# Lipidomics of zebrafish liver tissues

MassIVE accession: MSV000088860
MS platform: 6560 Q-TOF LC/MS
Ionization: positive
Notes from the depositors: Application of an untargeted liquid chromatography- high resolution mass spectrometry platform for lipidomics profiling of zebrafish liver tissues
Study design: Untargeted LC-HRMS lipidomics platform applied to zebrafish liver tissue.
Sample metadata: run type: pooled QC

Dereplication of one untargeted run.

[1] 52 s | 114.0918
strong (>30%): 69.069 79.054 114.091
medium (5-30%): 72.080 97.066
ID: C6H12NO+; most likely C6H11NO as [M+H]+. No structure assigned. Estimated probability 0.97.
Peaks: 114.091: C6H12NO+ precursor | 97.066: C6H9O+ (loss of NH3) | 79.054: C6H7+ (loss of H2O + NH3) | 72.080: C4H10N+ (loss of C2H2O) | 69.069: C5H9+ (loss of CH3NO)
Possible structures for C6H11NO [M+H]+ (probability): Caprolactam, OC1=NCCCCC1, p=0.25 | cyclopentanecarboxamide, NC(=O)C1CCCC1, p=0.06 | 3-methylpent-3-enamide, CC=C(C)CC(N)=O, p=0.05 | 4-methylpent-3-enamide, CC(C)=CCC(N)=O, p=0.05 | hex-5-enamide, C=CCCCC(N)=O, p=0.03 | something else, p=0.56

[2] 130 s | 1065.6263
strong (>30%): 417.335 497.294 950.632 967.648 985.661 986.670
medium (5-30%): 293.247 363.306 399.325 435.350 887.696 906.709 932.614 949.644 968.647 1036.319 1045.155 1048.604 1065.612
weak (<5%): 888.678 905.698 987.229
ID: Best ion formula, uncertain: C54H97O16S2+. Estimated probability 0.80.
Peaks: 1065.612: C54H97O16S2+ precursor | 985.661: C54H97O13S+ (loss of SO3) | 967.648: C54H95O12S+ (loss of H2O4S) | 435.350: C24H51O4S+ | 417.335: C27H45O3+ | 399.325: C27H43O2+ | 293.247: C19H33O2+

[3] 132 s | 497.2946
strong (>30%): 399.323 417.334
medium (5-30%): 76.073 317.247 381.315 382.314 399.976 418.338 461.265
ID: Composition C25H46NaO6S+; not identified further. Estimated probability 0.92.
Peaks: 417.334: C25H46NaO3+ (loss of SO3) | 399.323: C25H44NaO2+ (loss of H2O4S) | 381.315: C22H46NaOS+

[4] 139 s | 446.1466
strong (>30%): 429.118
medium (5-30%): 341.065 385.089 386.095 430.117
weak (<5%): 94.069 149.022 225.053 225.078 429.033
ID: C22H24NO9+; most likely C22H20O9 as [M+NH4]+. No structure assigned. Class: Carboxylic acids and derivatives. Estimated probability 0.91.
Peaks: 429.118: C22H21O9+ (loss of NH3) | 385.089: C20H17O8+ (loss of C2H7NO) | 341.065: C18H13O7+ | 225.053: C14H9O3+
Possible structures for C22H20O9 [M+NH4]+ (probability): O=C1OCCOCCOC(=O)c2ccc(cc2)C(=O)OCCOC(=O)c2ccc1cc2, p=0.44 | O=C1OCCOCCOC(=O)c2cccc(c2)C(=O)OCCOC(=O)c2cccc1c2, p=0.25 | something else, p=0.31

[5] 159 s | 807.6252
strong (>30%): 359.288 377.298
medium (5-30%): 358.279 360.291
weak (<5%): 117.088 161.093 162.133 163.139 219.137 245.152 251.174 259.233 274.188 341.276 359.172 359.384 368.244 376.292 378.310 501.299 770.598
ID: No confident match or formula.

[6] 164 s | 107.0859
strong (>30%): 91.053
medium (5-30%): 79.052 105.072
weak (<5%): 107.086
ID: Composition C8H11+; not identified further. Estimated probability 1.00.
Peaks: 107.086: C8H11+ precursor | 91.053: C7H7+ (loss of CH4)

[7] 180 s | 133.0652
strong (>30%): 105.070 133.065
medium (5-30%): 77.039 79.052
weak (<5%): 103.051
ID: Composition C9H9O+; not identified further. Estimated probability 1.00.
Peaks: 133.065: C9H9O+ precursor | 105.070: C8H9+ (loss of CO) | 77.039: C6H5+ (loss of C3H4O)
Possible structures for C9H8O [M+H]+ (probability): cinnamaldehyde, O=CC=Cc1ccccc1, p=0.15 | tetracyclo[3.3.0.02,4.03,6]oct-7-ene-5-carbaldehyde, O=CC12C3C=CC1C1C3C12, p=0.03 | something else, p=0.82

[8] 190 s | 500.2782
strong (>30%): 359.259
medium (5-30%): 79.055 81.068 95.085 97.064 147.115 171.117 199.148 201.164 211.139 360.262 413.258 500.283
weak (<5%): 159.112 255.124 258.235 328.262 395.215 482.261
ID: Level 3: LPE 20:5 | C25H42NO7P | [M+H]+.
Peaks: 359.259: C23H35O3+ | 328.262: C22H34NO+ | 201.164: C15H21+ | 199.148: C15H19+ | 171.117: C13H15+ | 97.064: C6H9O+ | 95.085: C7H11+ | 79.055: C6H7+

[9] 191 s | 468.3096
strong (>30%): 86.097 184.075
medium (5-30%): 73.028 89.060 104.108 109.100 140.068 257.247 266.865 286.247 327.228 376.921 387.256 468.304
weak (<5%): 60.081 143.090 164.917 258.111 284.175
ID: LPC 14:0, C22H46NO7P, [M+H]+; lysophosphatidylcholine by its class-specific fragments.
Peaks: 468.304: C22H47NO7P+ precursor | 327.228: C15H36O5P+ | 257.247: C16H33O2+ | 184.075: C12H10NO+ | 109.100: C8H13+ | 104.108: C5H14NO+ | 89.060: C4H9O2+ | 86.097: C5H12N+ | 73.028: C3H5O2+

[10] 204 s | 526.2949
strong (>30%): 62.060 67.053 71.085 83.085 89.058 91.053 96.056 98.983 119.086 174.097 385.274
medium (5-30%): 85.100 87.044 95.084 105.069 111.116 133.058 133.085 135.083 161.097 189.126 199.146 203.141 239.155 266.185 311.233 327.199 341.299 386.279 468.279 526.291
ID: LPE 22:6, C27H44NO7P, [M+H]+; lysophosphatidylethanolamine by its class-specific fragments. The chain is known only by its carbons and double bonds.
Peaks: 526.291: C27H45NO7P+ precursor | 385.274: C25H37O3+ | 327.199: C24H25N+• | 311.233: C15H36O4P+ | 189.126: C13H17O+ | 119.086: C9H11+ | 111.116: C8H15+ | 105.069: C8H9+ | 98.983: H4O4P+ | 91.053: C7H7+ | 87.044: C4H7O2+ | 83.085: C6H11+ | 71.085: C5H11+ | 62.060: C2H8NO+

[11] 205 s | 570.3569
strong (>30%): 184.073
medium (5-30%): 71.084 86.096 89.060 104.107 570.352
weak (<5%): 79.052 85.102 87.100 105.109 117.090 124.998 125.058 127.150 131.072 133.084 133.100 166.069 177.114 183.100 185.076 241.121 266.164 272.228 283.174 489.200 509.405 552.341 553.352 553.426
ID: LPC 22:5, C30H52NO7P, [M+H]+; lysophosphatidylcholine by its class-specific fragments.
Peaks: 570.352: C30H53NO7P+ precursor | 184.073: C5H15NO4P+ | 104.107: C5H14NO+ | 86.096: C5H12N+ | 71.084: C5H11+

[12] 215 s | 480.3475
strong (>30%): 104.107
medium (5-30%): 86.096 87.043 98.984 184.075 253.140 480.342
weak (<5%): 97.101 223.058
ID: Composition C24H51NO6P+; not identified further. Class: Glycerophospholipids. Estimated probability 1.00.
Peaks: 480.342: C24H51NO6P+ precursor | 104.107: C5H14NO+ | 98.984: H4O4P+ | 86.096: C5H12N+

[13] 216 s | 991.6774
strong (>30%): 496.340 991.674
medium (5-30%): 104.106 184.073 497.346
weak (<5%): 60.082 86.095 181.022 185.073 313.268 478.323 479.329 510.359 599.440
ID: Composition C48H101N2O14P2+; not identified further. Class: Glycerophospholipids. Estimated probability 0.98.
Peaks: 991.674: C48H101N2O14P2+ precursor | 184.073: C5H15NO4P+ | 104.106: C5H14NO+

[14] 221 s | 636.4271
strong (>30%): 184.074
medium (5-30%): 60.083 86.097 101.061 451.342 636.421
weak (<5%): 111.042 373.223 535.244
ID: Composition C32H63NO9P+; not identified further. Class: Glycerophospholipids. Estimated probability 0.99.
Peaks: 636.421: C32H63NO9P+ precursor | 451.342: C27H47O5+ | 184.074: C5H15NO4P+ | 101.061: C5H9O2+ | 86.097: C5H12N+

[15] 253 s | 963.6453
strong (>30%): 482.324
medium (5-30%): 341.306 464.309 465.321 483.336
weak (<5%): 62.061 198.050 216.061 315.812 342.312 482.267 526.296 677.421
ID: Composition C46H97N2O14P2+; not identified further. Class: Glycerophospholipids. Estimated probability 0.95.

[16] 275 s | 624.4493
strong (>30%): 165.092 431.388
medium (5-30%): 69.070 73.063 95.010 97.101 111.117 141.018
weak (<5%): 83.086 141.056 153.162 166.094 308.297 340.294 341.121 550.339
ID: C35H62NO8+; most likely C35H58O8 as [M+NH4]+. No structure assigned. Class: Prenol lipids. Estimated probability 0.97.
Peaks: 431.388: C29H51O2+ | 165.092: C10H13O2+ | 141.018: C6H5O4+ | 111.117: C8H15+ | 97.101: C7H13+ | 69.070: C5H9+
Possible structures for C35H58O8 [M+NH4]+ (probability): Cc1c(C)c2c(c(C)c1OC1OC(C(=O)O)C(O)C(O)C1O)CCC(C)(CCCC(C)CCCC(C)CCCC(C)C)O2 (in silico), p=0.21 | something else, p=0.79

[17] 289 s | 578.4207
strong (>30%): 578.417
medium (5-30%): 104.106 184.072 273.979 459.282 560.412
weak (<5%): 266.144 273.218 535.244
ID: Level 3: LPC 22:1 | C30H60NO7P | [M+H]+.
Peaks: 578.417: C30H61NO7P+ precursor | 184.072: C5H15NO4P+ | 104.106: C5H14NO+

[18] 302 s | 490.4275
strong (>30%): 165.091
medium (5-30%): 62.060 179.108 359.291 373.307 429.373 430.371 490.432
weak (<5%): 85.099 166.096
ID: Composition C31H56NO3+; not identified further. Class: Prenol lipids. Estimated probability 0.96.
Peaks: 429.373: C29H49O2+ (loss of C2H7NO) | 165.091: C10H13O2+ | 62.060: C2H8NO+
